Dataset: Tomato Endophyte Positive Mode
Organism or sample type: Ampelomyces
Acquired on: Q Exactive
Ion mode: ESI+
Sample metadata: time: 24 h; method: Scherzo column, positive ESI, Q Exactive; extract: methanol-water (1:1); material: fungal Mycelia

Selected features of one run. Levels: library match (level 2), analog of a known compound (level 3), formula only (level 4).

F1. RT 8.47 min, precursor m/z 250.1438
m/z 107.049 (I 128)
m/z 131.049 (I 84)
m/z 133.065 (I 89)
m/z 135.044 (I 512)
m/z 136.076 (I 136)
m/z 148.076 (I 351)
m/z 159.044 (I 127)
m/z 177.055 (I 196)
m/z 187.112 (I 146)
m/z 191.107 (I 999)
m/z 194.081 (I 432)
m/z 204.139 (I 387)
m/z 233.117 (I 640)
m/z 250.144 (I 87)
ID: 3-dimethylallyl-l-tyrosine, C14H19NO3, [M+H]+, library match (level 2). SMILES CC(C)=CCc1cc(CC(N)C(=O)O)ccc1O Stereochemistry is not determined. (Organic acids and derivatives / Carboxylic acids and derivatives).
Peak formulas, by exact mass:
- 250.144 C14H20NO3+ precursor
- 233.117 C14H17O3+ (loss of NH3)
- 204.139 C13H18NO+ (loss of CH2O2)
- 194.081 C10H12NO3+ (loss of C4H8)
- 191.107 C12H15O2+ (loss of C2H5NO)
- 187.112 C13H15O+ (loss of CH5NO2)
- 177.055 C10H9O3+ (loss of C4H11N)
- 148.076 C9H10NO+
- 136.076 C8H10NO+ tyrosine immonium
- 135.044 C8H7O2+
- 133.065 C9H9O+
- 107.049 C7H7O+ hydroxybenzyl

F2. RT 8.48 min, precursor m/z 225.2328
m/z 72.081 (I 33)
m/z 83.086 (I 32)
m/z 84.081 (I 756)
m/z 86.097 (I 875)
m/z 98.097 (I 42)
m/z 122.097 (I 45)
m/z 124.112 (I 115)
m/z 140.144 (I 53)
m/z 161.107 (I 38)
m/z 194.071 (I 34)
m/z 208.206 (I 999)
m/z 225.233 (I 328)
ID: Ion formula C14H29N2+; adduct and structure open. Estimated probability 0.95.
Peak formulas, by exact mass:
- 225.233 C14H29N2+ precursor
- 208.206 C14H26N+ (loss of NH3)
- 140.144 C9H18N+ (loss of C5H11N)
- 124.112 C8H14N+
- 122.097 C8H12N+
- 98.097 C6H12N+
- 86.097 C5H12N+
- 84.081 C5H10N+

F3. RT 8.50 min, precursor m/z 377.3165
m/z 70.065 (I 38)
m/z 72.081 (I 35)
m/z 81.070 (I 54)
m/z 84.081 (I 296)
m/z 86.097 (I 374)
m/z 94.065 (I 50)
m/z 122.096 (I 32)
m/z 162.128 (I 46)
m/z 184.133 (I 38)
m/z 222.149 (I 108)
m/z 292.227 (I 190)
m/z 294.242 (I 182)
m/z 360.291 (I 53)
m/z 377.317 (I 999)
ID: Ion formula C23H41N2O2+; adduct and structure open. Estimated probability 0.99.
Peak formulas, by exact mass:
- 377.317 C23H41N2O2+ precursor
- 360.291 C23H38NO2+ (loss of NH3)
- 294.242 C18H32NO2+ (loss of C5H9N)
- 292.227 C18H30NO2+ (loss of C5H11N)
- 222.149 C13H20NO2+
- 184.133 C10H18NO2+
- 162.128 C11H16N+
- 122.096 C8H12N+
- 94.065 C6H8N+
- 86.097 C5H12N+
- 84.081 C5H10N+
- 81.070 C6H9+
- 72.081 C4H10N+
- 70.065 C4H8N+

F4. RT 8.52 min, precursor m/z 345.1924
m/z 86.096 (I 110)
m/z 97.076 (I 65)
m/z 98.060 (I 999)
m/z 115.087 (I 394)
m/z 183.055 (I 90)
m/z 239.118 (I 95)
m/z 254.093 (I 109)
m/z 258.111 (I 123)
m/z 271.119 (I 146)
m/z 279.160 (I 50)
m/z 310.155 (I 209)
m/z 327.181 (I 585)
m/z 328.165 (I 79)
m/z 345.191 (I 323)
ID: Tentative composition C18H25N4O3+. Estimated probability 0.86.
Peak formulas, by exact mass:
- 345.191 C18H25N4O3+ precursor
- 328.165 C18H22N3O3+ (loss of NH3)
- 327.181 C18H23N4O2+ (loss of H2O)
- 310.155 C18H20N3O2+ (loss of H2O + NH3)
- 279.160 C17H19N4+ (loss of CH6O3)
- 271.119 C14H15N4O2+ (loss of C4H10O)
- 258.111 C13H14N4O2+•
- 239.118 C15H15N2O+
- 183.055 C11H7N2O+
- 115.087 C5H11N2O+
- 98.060 C5H8NO+
- 97.076 C5H9N2+
- 86.096 C5H12N+

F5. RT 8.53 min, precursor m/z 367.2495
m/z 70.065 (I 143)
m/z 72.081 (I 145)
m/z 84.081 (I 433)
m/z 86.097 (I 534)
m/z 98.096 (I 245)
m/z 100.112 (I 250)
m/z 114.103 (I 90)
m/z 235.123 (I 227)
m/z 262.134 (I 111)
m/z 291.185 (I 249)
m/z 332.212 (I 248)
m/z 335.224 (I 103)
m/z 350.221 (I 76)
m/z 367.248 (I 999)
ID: Ion C22H31N4O+; neutral C22H30N4O, RDBE 10; structure open.
Peak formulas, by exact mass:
- 367.248 C22H31N4O+ precursor
- 350.221 C22H28N3O+ (loss of NH3)
- 335.224 C21H27N4+ (loss of CH4O)
- 332.212 C22H26N3+ (loss of H2O + NH3)
- 291.185 C20H23N2+ (loss of C2H8N2O)
- 235.123 C16H15N2+
- 114.103 C5H12N3+
- 100.112 C6H14N+
- 98.096 C6H12N+
- 86.097 C5H12N+
- 84.081 C5H10N+
- 72.081 C4H10N+
- 70.065 C4H8N+

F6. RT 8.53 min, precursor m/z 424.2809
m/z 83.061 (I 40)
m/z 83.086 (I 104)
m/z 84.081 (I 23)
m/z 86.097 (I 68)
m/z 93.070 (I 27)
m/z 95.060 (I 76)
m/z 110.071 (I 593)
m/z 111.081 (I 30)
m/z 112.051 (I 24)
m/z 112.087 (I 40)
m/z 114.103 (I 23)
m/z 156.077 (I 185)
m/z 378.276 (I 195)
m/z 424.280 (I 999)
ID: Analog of C14:0 N-Acyl Histidine (CCCCCCCCCCCCCC(=O)NC(Cc1c[nH]cn1)C(=O)O); mass difference +58.0055, +C2H2O2. Formula C22H37N3O5, [M+H]+. The formula is firmer than the structure.
Peak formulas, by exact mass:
- 424.280 C22H38N3O5+ precursor
- 378.276 C21H36N3O3+ (loss of CH2O2)
- 156.077 C6H10N3O2+
- 110.071 C5H8N3+
- 95.060 C5H7N2+
- 83.061 C4H7N2+

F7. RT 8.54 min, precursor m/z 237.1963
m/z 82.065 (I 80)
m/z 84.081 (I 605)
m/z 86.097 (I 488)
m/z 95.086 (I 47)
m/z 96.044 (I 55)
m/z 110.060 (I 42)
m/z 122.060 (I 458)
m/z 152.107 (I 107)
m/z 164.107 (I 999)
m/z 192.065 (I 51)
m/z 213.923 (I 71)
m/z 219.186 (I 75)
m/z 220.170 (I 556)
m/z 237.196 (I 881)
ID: Likely formula C14H24N2O ([M+H]+, ion C14H25N2O+). Estimated probability 0.86.
Peak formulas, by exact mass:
- 237.196 C14H25N2O+ precursor
- 220.170 C14H22NO+ (loss of NH3)
- 219.186 C14H23N2+ (loss of H2O)
- 164.107 C10H14NO+ (loss of C4H11N)
- 152.107 C9H14NO+ (loss of C5H11N)
- 122.060 C7H8NO+
- 110.060 C6H8NO+
- 96.044 C5H6NO+
- 95.086 C7H11+
- 86.097 C5H12N+
- 84.081 C5H10N+
- 82.065 C5H8N+

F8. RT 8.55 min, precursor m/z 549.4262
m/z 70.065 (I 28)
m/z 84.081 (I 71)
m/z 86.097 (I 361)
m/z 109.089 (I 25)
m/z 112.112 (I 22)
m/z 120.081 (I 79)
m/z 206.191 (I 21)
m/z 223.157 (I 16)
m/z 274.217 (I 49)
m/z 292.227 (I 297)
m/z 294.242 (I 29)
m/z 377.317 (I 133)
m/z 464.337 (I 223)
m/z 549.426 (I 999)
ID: Tentative composition C32H57N2O5+. Estimated probability 0.69.
Peak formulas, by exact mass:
- 549.426 C32H57N2O5+ precursor
- 464.337 C27H46NO5+ (loss of C5H11N)
- 377.317 C23H41N2O2+
- 294.242 C18H32NO2+
- 292.227 C18H30NO2+
- 274.217 C18H28NO+
- 206.191 C14H24N+
- 120.081 C8H10N+
- 112.112 C7H14N+
- 86.097 C5H12N+
- 84.081 C5H10N+
- 70.065 C4H8N+

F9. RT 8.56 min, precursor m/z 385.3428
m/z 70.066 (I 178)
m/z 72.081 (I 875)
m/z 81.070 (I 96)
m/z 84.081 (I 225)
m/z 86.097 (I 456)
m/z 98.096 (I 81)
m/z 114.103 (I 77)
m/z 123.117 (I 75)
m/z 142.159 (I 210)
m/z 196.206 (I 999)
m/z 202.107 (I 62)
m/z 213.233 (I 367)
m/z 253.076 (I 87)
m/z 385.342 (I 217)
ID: Likely formula C22H44N2O3 ([M+H]+, ion C22H45N2O3+). Estimated probability 0.78.
Peak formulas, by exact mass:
- 385.342 C22H45N2O3+ precursor
- 213.233 C13H29N2+
- 196.206 C13H26N+
- 142.159 C9H20N+
- 123.117 C9H15+
- 98.096 C6H12N+
- 86.097 C5H12N+
- 84.081 C5H10N+
- 81.070 C6H9+
- 72.081 C4H10N+
- 70.066 C4H8N+

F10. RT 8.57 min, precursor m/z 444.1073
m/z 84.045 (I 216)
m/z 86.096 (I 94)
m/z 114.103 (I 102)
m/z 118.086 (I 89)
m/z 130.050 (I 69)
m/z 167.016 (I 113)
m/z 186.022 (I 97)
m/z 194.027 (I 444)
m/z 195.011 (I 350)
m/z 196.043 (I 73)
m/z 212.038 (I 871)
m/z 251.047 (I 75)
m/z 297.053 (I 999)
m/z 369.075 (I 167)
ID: Likely formula C17H21N3O9S ([M+H]+, ion C17H22N3O9S+). Class: Carboxylic acids and derivatives. Estimated probability 0.95.
Peak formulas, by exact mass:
- 369.075 C15H17N2O7S+ (loss of C2H5NO2)
- 297.053 C12H13N2O5S+
- 212.038 C9H10NO3S+
- 196.043 C9H10NO2S+
- 195.011 C9H7O3S+
- 194.027 C9H8NO2S+
- 186.022 C7H8NO3S+
- 167.016 C8H7O2S+
- 130.050 C5H8NO3+
- 118.086 C5H12NO2+
- 114.103 C5H12N3+
- 86.096 C5H12N+
- 84.045 C4H6NO+

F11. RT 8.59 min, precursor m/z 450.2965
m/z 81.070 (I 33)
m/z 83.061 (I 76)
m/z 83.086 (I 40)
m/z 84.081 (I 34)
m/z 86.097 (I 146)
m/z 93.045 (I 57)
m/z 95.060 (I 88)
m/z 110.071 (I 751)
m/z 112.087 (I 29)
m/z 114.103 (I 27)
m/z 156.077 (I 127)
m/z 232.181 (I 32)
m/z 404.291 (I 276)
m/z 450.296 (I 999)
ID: Tentative composition C24H40N3O5+. Estimated probability 0.58.
Peak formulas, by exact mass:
- 450.296 C24H40N3O5+ precursor
- 404.291 C23H38N3O3+ (loss of CH2O2)
- 232.181 C14H22N3+
- 156.077 C6H10N3O2+
- 110.071 C5H8N3+
- 95.060 C5H7N2+
- 93.045 C5H5N2+
- 86.097 C5H12N+
- 84.081 C5H10N+
- 83.086 C6H11+
- 83.061 C4H7N2+
- 81.070 C6H9+

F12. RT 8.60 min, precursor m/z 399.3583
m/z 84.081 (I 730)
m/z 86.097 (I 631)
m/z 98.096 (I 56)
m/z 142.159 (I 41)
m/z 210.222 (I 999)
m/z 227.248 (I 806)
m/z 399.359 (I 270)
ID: Likely formula C23H46N2O3 ([M+H]+, ion C23H47N2O3+). Class: Carboxylic acids and derivatives. Estimated probability 0.80.
Peak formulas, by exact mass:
- 399.359 C23H47N2O3+ precursor
- 227.248 C14H31N2+
- 210.222 C14H28N+
- 142.159 C9H20N+
- 98.096 C6H12N+
- 86.097 C5H12N+
- 84.081 C5H10N+

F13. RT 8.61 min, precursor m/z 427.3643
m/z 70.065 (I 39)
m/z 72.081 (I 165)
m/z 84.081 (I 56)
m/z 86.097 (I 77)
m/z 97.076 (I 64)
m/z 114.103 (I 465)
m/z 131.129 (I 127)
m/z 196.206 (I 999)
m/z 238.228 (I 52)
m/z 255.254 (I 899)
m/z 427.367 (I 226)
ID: Likely formula C23H46N4O3 ([M+H]+, ion C23H47N4O3+). Estimated probability 0.92.
Peak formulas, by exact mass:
- 427.367 C23H47N4O3+ precursor
- 255.254 C14H31N4+
- 238.228 C14H28N3+
- 196.206 C13H26N+
- 131.129 C5H15N4+
- 114.103 C5H12N3+
- 97.076 C5H9N2+
- 86.097 C5H12N+
- 84.081 C5H10N+
- 72.081 C4H10N+

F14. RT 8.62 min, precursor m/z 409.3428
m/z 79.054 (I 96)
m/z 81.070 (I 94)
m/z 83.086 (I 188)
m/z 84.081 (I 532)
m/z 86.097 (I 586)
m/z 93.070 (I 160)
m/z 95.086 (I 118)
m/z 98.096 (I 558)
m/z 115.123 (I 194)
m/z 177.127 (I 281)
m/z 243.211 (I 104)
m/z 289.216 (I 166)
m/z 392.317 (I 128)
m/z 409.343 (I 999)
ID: Likely formula C24H44N2O3 ([M+H]+, ion C24H45N2O3+). Estimated probability 0.82.
Peak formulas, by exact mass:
- 409.343 C24H45N2O3+ precursor
- 392.317 C24H42NO3+ (loss of NH3)
- 177.127 C12H17O+
- 115.123 C6H15N2+
- 98.096 C6H12N+
- 95.086 C7H11+
- 93.070 C7H9+
- 86.097 C5H12N+
- 84.081 C5H10N+
- 83.086 C6H11+
- 81.070 C6H9+
- 79.054 C6H7+

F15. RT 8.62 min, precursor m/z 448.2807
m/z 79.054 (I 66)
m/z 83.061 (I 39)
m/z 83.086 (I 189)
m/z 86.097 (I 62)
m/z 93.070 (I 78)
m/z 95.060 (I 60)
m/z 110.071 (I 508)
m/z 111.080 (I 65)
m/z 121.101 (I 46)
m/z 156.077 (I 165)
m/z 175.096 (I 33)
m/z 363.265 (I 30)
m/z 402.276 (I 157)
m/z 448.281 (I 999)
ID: Likely formula C24H37N3O5 ([M+H]+, ion C24H38N3O5+). Estimated probability 0.82.
Peak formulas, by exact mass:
- 448.281 C24H38N3O5+ precursor
- 402.276 C23H36N3O3+ (loss of CH2O2)
- 363.265 C21H35N2O3+ (loss of C3H3NO2)
- 175.096 C8H15O4+
- 156.077 C6H10N3O2+
- 121.101 C9H13+
- 111.080 C7H11O+
- 110.071 C5H8N3+
- 95.060 C5H7N2+
- 93.070 C7H9+
- 86.097 C5H12N+
- 83.086 C6H11+
- 83.061 C4H7N2+
- 79.054 C6H7+

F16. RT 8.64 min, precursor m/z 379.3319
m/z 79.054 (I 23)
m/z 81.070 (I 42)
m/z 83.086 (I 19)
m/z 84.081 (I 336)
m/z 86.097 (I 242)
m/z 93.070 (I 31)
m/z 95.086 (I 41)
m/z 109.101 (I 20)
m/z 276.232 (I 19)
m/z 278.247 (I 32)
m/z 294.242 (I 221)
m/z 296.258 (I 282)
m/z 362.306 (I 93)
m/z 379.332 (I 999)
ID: Ion formula C23H43N2O2+; adduct and structure open. Estimated probability 0.97.
Peak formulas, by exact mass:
- 379.332 C23H43N2O2+ precursor
- 362.306 C23H40NO2+ (loss of NH3)
- 296.258 C18H34NO2+ (loss of C5H9N)
- 294.242 C18H32NO2+ (loss of C5H11N)
- 278.247 C18H32NO+
- 276.232 C18H30NO+
- 109.101 C8H13+
- 95.086 C7H11+
- 93.070 C7H9+
- 86.097 C5H12N+
- 84.081 C5H10N+
- 83.086 C6H11+
- 81.070 C6H9+
- 79.054 C6H7+

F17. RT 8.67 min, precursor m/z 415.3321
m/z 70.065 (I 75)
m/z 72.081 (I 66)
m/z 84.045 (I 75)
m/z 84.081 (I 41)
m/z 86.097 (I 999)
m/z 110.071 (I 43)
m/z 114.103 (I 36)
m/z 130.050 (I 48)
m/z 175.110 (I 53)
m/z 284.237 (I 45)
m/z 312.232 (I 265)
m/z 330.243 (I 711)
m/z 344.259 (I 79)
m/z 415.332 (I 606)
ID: Ion formula C26H43N2O2+; adduct and structure open. Estimated probability 0.95.
Peak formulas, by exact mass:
- 415.332 C26H43N2O2+ precursor
- 344.259 C22H34NO2+ (loss of C4H9N)
- 330.243 C21H32NO2+ (loss of C5H11N)
- 312.232 C21H30NO+
- 284.237 C20H30N+
- 86.097 C5H12N+
- 84.081 C5H10N+
- 84.045 C4H6NO+
- 72.081 C4H10N+
- 70.065 C4H8N+

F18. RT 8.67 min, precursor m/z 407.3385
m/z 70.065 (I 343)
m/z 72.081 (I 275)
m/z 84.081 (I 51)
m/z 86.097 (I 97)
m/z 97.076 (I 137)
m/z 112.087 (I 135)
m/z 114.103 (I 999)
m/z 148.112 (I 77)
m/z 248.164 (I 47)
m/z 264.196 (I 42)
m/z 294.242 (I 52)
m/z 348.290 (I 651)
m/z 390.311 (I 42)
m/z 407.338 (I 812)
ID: Likely formula C23H42N4O2 ([M+H]+, ion C23H43N4O2+). Estimated probability 0.77.
Peak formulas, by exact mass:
- 407.338 C23H43N4O2+ precursor
- 390.311 C23H40N3O2+ (loss of NH3)
- 348.290 C22H38NO2+ (loss of CH5N3)
- 294.242 C18H32NO2+
- 264.196 C16H26NO2+
- 248.164 C15H22NO2+
- 148.112 C10H14N+
- 114.103 C5H12N3+
- 112.087 C5H10N3+
- 97.076 C5H9N2+
- 86.097 C5H12N+
- 84.081 C5H10N+
- 72.081 C4H10N+
- 70.065 C4H8N+

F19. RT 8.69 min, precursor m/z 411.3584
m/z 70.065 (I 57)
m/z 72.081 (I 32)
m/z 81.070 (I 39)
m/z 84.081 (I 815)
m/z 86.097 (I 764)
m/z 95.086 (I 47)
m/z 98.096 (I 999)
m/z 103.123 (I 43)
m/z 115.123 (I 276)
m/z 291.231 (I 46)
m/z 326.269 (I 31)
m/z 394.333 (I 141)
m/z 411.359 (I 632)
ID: Likely formula C24H46N2O3 ([M+H]+, ion C24H47N2O3+). Estimated probability 0.72.
Peak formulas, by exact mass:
- 411.359 C24H47N2O3+ precursor
- 394.333 C24H44NO3+ (loss of NH3)
- 115.123 C6H15N2+
- 103.123 C5H15N2+
- 98.096 C6H12N+
- 95.086 C7H11+
- 86.097 C5H12N+
- 84.081 C5H10N+
- 70.065 C4H8N+

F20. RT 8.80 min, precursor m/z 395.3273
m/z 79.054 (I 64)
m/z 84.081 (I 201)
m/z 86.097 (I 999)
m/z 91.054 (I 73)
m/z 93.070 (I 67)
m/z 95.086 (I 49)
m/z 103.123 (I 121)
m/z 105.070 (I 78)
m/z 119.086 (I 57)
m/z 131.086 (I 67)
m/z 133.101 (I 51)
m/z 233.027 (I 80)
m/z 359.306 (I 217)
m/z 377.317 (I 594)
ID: Tentative composition C23H43N2O3+. Estimated probability 0.86.
Peak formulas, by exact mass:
- 377.317 C23H41N2O2+ (loss of H2O)
- 359.306 C23H39N2O+ (loss of 2 H2O)
- 133.101 C10H13+
- 131.086 C10H11+
- 119.086 C9H11+
- 105.070 C8H9+
- 103.123 C5H15N2+
- 95.086 C7H11+
- 93.070 C7H9+
- 91.054 C7H7+
- 86.097 C5H12N+
- 84.081 C5H10N+
- 79.054 C6H7+
